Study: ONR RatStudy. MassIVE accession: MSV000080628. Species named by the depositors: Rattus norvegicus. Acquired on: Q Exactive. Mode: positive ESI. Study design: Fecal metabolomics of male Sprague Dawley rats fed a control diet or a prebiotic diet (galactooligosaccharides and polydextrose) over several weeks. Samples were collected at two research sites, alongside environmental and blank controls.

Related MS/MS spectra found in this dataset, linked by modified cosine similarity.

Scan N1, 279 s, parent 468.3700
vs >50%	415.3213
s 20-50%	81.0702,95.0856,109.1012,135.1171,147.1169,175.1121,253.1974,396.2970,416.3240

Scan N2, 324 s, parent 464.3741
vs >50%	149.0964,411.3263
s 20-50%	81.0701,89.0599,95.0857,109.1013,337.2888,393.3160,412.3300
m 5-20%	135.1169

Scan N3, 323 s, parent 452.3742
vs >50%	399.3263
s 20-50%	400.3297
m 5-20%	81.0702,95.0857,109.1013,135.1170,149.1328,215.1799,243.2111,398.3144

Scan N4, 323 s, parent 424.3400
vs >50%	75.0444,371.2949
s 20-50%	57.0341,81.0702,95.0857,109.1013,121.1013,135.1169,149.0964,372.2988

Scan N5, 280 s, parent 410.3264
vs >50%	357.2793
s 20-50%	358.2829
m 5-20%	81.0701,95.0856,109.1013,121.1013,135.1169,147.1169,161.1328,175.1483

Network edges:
N3 = N5 +C3H6 (42.0478)
N1 = N5 +C3H6O (58.0436)
N2 = N5 +C4H6 (54.0477)
N4 = N5 +CH2 (14.0136)

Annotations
N5: Putatively ChenoDeoxyCholic acid (C24H40O4, [M+NH4]+): OC1CC2CC(O)CCC2(C)C2CCC3(C)C(C(C)CCC(=O)O)CCC3C12 Alternative with the same formula: Deoxycholic acid (CC(CCC(=O)O)C1CCC2C3CCC4CC(O)CCC4(C)C3CC(O)C12C).
N3: Level 3: related to the [M+NH4]+ ion of ChenoDeoxyCholic acid, CC(CCC(=O)O)C1CCC2C3C(O)CC4CC(O)CCC4(C)C3CCC12C, with +C3H6 (+42.0470 Da). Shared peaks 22, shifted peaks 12. Likely C27H46O4, observed as [M+NH4]+. Treat the relationship as a lead only.
N1: Ion C27H50NO5+, likely [M+NH4]+ of C27H46O5; structure open. Class: Steroids and steroid derivatives.
N2: Assigned ions: 411.3263 C28H43O2+, 149.0964 C10H13O+. Ion C28H50NO4+, likely [M+NH4]+ of C28H46O4; structure open. Class: Steroids and steroid derivatives.
N4: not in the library; C25H42O4 as [M+NH4]+, related to N5 by +CH2. Probably one more CH2 (methylated form or homolog); the site is not known.
